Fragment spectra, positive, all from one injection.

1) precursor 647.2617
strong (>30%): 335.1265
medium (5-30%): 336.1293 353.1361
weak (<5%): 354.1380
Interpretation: Composition C38H40NaO8+; not identified further. Likely class: Coumarins and derivatives. Confidence 0.97. Retention 7.0 min.
Fragment ions: 335.1265: C21H19O4+

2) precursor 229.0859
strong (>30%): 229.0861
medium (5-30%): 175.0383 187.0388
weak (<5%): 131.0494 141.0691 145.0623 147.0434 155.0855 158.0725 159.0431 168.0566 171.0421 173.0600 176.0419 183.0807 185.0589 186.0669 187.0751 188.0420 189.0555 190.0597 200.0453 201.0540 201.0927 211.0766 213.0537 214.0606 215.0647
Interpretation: Composition C14H13O3+; not identified further. Likely class: Coumarins and derivatives. Confidence 1.00. Retention 7.0 min.
Fragment ions: 229.0861: C14H13O3+ (precursor); 213.0537: C13H9O3+ loss of CH4; 201.0540: C12H9O3+ loss of C2H4; 187.0751: C12H11O2+ loss of C2H2O; 187.0388: C11H7O3+ loss of C3H6; 185.0589: C12H9O2+ loss of C2H4O; 183.0807: C13H11O+ loss of CH2O2; 175.0383: C10H7O3+ loss of C4H6; 173.0600: C11H9O2+ loss of C3H4O; 159.0431: C10H7O2+ loss of C4H6O; 155.0855: C12H11+ loss of C2H2O3; 147.0434: C9H7O2+ loss of C5H6O; 141.0691: C11H9+ loss of C3H4O3; 131.0494: C9H7O+ loss of C5H6O2

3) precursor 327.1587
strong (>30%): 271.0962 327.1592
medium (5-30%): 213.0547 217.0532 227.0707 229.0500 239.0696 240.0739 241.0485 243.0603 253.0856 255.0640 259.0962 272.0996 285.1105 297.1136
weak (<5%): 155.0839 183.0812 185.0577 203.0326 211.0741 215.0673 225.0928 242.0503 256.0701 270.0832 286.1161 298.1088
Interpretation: Likely formula C20H22O4 ([M+H]+, ion C20H23O4+). Confidence 0.99. Retention 7.0 min.
Candidates for C20H22O4 [M+H]+, with the chance of each: Dentatin, C=CC(C)(C)c1c2c(c(OC)c3ccc(=O)oc13)C=CC(C)(C)O2: 0.29; C=CC(C)(C)c1c(OC)c2c(c3ccc(=O)oc13)OC(C)(C)C=C2: 0.17; not listed: 0.54
Fragment ions: 327.1592: C20H23O4+ (precursor); 285.1105: C17H17O4+ loss of C3H6; 271.0962: C16H15O4+ loss of C4H8; 259.0962: C15H15O4+ loss of C5H8; 255.0640: C15H11O4+ loss of C5H12; 253.0856: C16H13O3+ loss of C4H10O; 241.0485: C14H9O4+ loss of C6H14; 239.0696: C15H11O3+ loss of C5H12O; 213.0547: C13H9O3+; 211.0741: C14H11O2+; 203.0326: C11H7O4+

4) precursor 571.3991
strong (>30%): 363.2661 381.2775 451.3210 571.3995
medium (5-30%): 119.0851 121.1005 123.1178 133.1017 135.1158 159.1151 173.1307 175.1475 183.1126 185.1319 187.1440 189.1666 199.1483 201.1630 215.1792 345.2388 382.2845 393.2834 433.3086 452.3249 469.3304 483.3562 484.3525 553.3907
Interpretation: Composition C35H55O6+; not identified further. Confidence 0.96. Retention 7.2 min.
Candidates for C35H56O7 [M+H-H2O]+, with the chance of each: CC(C)CC(=O)OC1CCC2(C)C(CC(O)C3(C)C2CCC24CC23CCC4C2CC(C3OC3(C)CO)OC2O)C1(C)C: 0.10; not listed: 0.90
Fragment ions: 571.3995: C35H55O6+ (precursor); 484.3525: C31H48O4+•; 469.3304: C30H45O4+; 452.3249: C30H44O3+•; 451.3210: C30H43O3+; 382.2845: C26H38O2+•; 381.2775: C26H37O2+; 363.2661: C26H35O+; 215.1792: C16H23+; 201.1630: C15H21+; 199.1483: C15H19+; 185.1319: C14H17+; 175.1475: C13H19+; 135.1158: C10H15+; 121.1005: C9H13+; 119.0851: C9H11+

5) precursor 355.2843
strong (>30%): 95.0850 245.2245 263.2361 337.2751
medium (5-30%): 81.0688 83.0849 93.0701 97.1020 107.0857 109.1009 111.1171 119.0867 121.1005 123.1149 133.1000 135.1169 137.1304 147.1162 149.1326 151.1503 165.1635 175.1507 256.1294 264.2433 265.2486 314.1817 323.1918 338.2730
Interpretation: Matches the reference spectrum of MG 18:2: C21H38O4, ion [M+H]+. Compound class: monoacylglycerol. Retention 7.3 min.
Fragment ions: 263.2361: C18H31O+ loss of C3H8O3; 245.2245: C18H29+; 165.1635: C12H21+; 149.1326: C11H17+; 147.1162: C11H15+; 135.1169: C10H15+; 133.1000: C10H13+; 121.1005: C9H13+; 111.1171: C8H15+; 109.1009: C8H13+; 107.0857: C8H11+; 95.0850: C7H11+; 93.0701: C7H9+; 83.0849: C6H11+; 81.0688: C6H9+

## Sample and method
Species: Citrus sinensis
Mass spectrometer: maXis 4G
Preparation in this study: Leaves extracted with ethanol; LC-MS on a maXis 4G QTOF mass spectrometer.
Material: leaf
Extract: ethanol
Method: maXis 4G LC-MS
Dataset: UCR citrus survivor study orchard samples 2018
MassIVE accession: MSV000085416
